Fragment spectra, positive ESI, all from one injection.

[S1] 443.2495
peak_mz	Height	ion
395.195	0.05
328.186	0.14	C15H26N3O5+
229.117	0.89	C10H17N2O4+
215.138	0.16	C10H19N2O3+
201.122	1.00	C9H17N2O3+
166.085	0.05
116.071	0.24	C5H10NO2+
86.096	0.07	C5H12N+
72.081	0.67	C4H10N+
70.065	0.10	C4H8N+
C20H35N4O7+; most likely C20H34N4O7 as [M+H]+. No structure assigned. Confidence 0.97.

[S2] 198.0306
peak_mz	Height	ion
169.005	0.31	C8H6ClO2+
152.023	0.19
150.959	0.12
141.010	1.00	C7H6ClO+
134.036	0.12
125.015	0.68	C7H6Cl+
113.014	0.60	C6H6Cl+
96.936	0.17
77.039	0.54	C6H5+
56.050	0.22	C3H6N+
Ion formula C9H9ClNO2+; adduct and structure open. Confidence 0.99.
Structure candidates for C9H8ClNO2 [M+H]+, most likely first: 2-(4-chlorophenyl)-2-(methylideneamino)acetic acid, C=NC(C(=O)O)c1ccc(Cl)cc1, p=12%; none of these, p=88%

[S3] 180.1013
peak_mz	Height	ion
134.097	0.56	C9H12N+
121.088	1.00
120.082	0.49
118.062	0.17
98.061	0.18	C5H8NO+
96.080	0.17	C6H10N+
94.071	0.26
91.055	0.26	C7H7+
68.047	0.18
55.934	0.41
C10H14NO2+; most likely C10H13NO2 as [M+H]+. No structure assigned. Confidence 0.99.

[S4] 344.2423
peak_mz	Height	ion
344.241	1.00	C18H34NO5+ (precursor)
242.077	0.12
123.117	0.26	C9H15+
102.056	0.14	C4H8NO2+
100.112	0.13	C6H14N+
85.028	0.84	C4H5O2+
60.081	0.32	C3H10N+
55.056	0.20
45.056	0.14
44.051	0.25	C2H6N+
acylcarnitine; CAR 11:1;O; C18H33NO5; [M+H]+.

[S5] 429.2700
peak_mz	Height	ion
253.096	0.72
236.070	0.56	C15H10NO2+
229.154	1.00	C11H21N2O3+
201.975	0.08
173.128	0.13	C8H17N2O2+
116.070	0.09	C5H10NO2+
86.097	0.26	C5H12N+
72.081	0.13	C4H10N+
70.066	0.50	C4H8N+
60.045	0.08	C2H6NO+
C20H37N4O6+; most likely C20H36N4O6 as [M+H]+. No structure assigned. Confidence 0.99.

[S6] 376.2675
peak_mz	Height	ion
376.266	0.73	C19H38NO6+ (precursor)
179.140	0.18
161.129	0.20
113.059	0.18	C6H9O2+
110.059	0.20	C6H8NO+
100.113	0.30	C6H14N+
95.085	0.41	C7H11+
85.029	1.00	C4H5O2+
60.080	0.26	C3H10N+
41.039	0.19	C3H5+
CAR 12:0;O2, C19H37NO6, [M+H]+; acylcarnitine by its class-specific fragments.

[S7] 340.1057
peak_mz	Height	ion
188.985	0.38
185.080	0.22	C9H13O4+
184.096	0.47	C9H14NO3+
167.071	0.38	C9H11O3+
127.039	0.85	C6H7O3+
126.055	0.26	C6H8NO2+
99.008	0.21	C4H3O3+
59.050	1.00	C3H7O+
55.019	0.26	C3H3O+
43.019	0.38
Formula C12H21NO8S, ion [M+H]+. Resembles topiramate (CC1(C)OC2COC3(COS(N)(=O)=O)OC(C)(C)OC3C2O1) but not peak for peak; possibly an isomer.

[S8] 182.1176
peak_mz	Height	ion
140.107	1.00	C8H14NO+
136.076	0.17	C8H10NO+
122.097	0.41	C8H12N+
107.072	0.15
106.064	0.15	C7H8N+
97.944	0.14
96.080	0.33	C6H10N+
87.043	0.20	C4H7O2+
59.049	0.16	C3H7O+
43.019	0.18
C10H16NO2+; most likely C10H15NO2 as [M+H]+. No structure assigned. Confidence 0.92.

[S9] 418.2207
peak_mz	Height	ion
388.104	0.10
303.053	0.07
297.115	0.09
256.168	0.12	C17H22NO+
235.142	0.09
194.119	0.06	C11H16NO2+
167.085	1.00	C13H11+
160.117	0.16
99.081	0.09	C6H11O+
85.027	0.12	C4H5O2+
Ion formula C23H32NO6+; adduct and structure open. Likely class: Benzene and substituted derivatives. Confidence 0.95.

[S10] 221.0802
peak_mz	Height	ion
189.054	0.15	C11H9O3+
185.129	0.16
179.070	0.17	C10H11O3+
175.076	0.28	C11H11O2+
161.059	1.00	C10H9O2+
143.049	0.33	C10H7O+
129.070	0.16	C10H9+
121.064	0.22	C8H9O+
56.049	0.15
41.039	0.18	C3H5+
Ion formula C12H13O4+; adduct and structure open. Confidence 0.99.

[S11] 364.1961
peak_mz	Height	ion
159.029	0.12	C6H7O5+
153.127	0.69	C10H17O+
141.018	0.36	C6H5O4+
136.120	0.09
135.116	1.00	C10H15+
113.023	0.11	C5H5O3+
107.085	0.50	C8H11+
105.071	0.09	C8H9+
95.084	0.11	C7H11+
93.070	0.27	C7H9+
C16H30NO8+; most likely C16H26O8 as [M+NH4]+. No structure assigned. Likely class: Organooxygen compounds. Confidence 0.96.

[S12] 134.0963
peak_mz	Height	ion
134.096	0.93	C9H12N+ (precursor)
119.073	1.00
106.065	0.32	C7H8N+
92.901	0.10
91.054	0.09	C7H7+
84.077	0.07
79.055	0.18
77.037	0.08	C6H5+
71.928	0.09
56.049	0.11	C3H6N+
C9H12N+; most likely C9H11N as [M+H]+. No structure assigned. Confidence 0.95.

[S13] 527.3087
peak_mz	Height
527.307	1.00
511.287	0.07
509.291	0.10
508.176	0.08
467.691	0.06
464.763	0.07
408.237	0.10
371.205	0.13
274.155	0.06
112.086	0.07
Unknown.

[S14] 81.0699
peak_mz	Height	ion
81.070	0.52	C6H9+ (precursor)
79.053	0.10
77.040	0.03
62.963	0.58
53.039	1.00	C4H5+
51.024	0.25
41.039	0.81	C3H5+
Ion formula C6H9+; adduct and structure open. Possibly formed in the source. Confidence 0.93.

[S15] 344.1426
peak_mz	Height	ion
344.140	0.40	C18H22N3O2S+ (precursor)
311.159	0.24
226.087	1.00
199.081	0.06
154.031	0.17	C7H8NOS+
119.061	0.24	C7H7N2+
100.113	0.14
89.060	0.07
86.098	0.06
73.066	0.26
[M+H]+ of C18H21N3O2S; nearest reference COCCCOc1ccnc(CSc2nc3ccccc3[nH]2)c1C, or a close isomer.

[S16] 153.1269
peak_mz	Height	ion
107.084	0.39	C8H11+
104.957	0.39
93.070	0.72	C7H9+
91.054	0.98	C7H7+
85.028	0.41
84.043	0.67
83.085	0.38	C6H11+
67.054	1.00	C5H7+
55.054	0.65	C4H7+
53.040	0.44	C4H5+
Ion formula C10H17O+; adduct and structure open. Confidence 1.00.

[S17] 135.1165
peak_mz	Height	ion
118.064	0.22
116.993	0.36
107.085	0.17	C8H11+
94.064	0.25
93.069	0.50	C7H9+
91.054	0.50	C7H7+
77.039	1.00	C6H5+
65.038	0.18	C5H5+
63.003	0.19
53.039	0.30	C4H5+
Ion formula C10H15+; adduct and structure open. Confidence 0.99.

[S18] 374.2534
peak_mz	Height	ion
374.249	1.00	C19H36NO6+ (precursor)
297.166	0.20
171.135	0.11
153.123	0.09
144.100	0.09
135.117	0.32	C10H15+
127.108	0.09
107.050	0.09	C7H7O+
85.028	0.16	C4H5O2+
60.081	0.18	C3H10N+
CAR 12:1;O2, C19H35NO6, [M+H]+; acylcarnitine by its class-specific fragments.

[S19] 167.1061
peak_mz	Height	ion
165.066	0.50
119.084	0.48
107.083	0.49
106.063	0.44
93.069	1.00	C7H9+
83.048	0.36	C5H7O+
79.054	0.62	C6H7+
55.054	0.37	C4H7+
55.019	0.82	C3H3O+
43.017	0.41	C2H3O+
Ion formula C10H15O2+; adduct and structure open. Confidence 1.00.
Structure candidates for C10H14O2 [M+H]+, most likely first: C=C(C)C1CC(=O)C2(C)OC2C1, p=12%; Wine lactone, CC1=CC2OC(=O)C(C)C2CC1, p=7%; 2-(1,4-dimethylcyclohexa-2,5-dien-1-yl)acetic acid, CC1C=CC(C)(CC(=O)O)C=C1, p=5%; none of these, p=76%

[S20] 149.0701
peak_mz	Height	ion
149.071	0.39	C8H9N2O+ (precursor)
134.047	1.00
121.077	0.05
106.052	0.24
93.033	0.08	C6H5O+
79.053	0.09	C6H7+
77.039	0.07	C6H5+
65.038	0.11	C5H5+
61.040	0.08
55.018	0.05	C3H3O+
C8H9N2O+; most likely C8H8N2O as [M+H]+. No structure assigned. Confidence 0.96.
Structure candidates for C8H8N2O [M+H]+, most likely first: 5-methoxybenzimidazole, COc1ccc2nc[nH]c2c1, p=46%; none of these, p=54%

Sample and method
Organism: Homo sapiens
Mass spectrometer: 6545 Q-TOF LC/MS
Study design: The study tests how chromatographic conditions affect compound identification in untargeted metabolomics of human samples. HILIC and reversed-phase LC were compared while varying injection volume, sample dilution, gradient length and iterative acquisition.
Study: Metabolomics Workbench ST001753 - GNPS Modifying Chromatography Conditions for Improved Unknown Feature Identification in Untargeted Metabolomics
Tags: GNPS
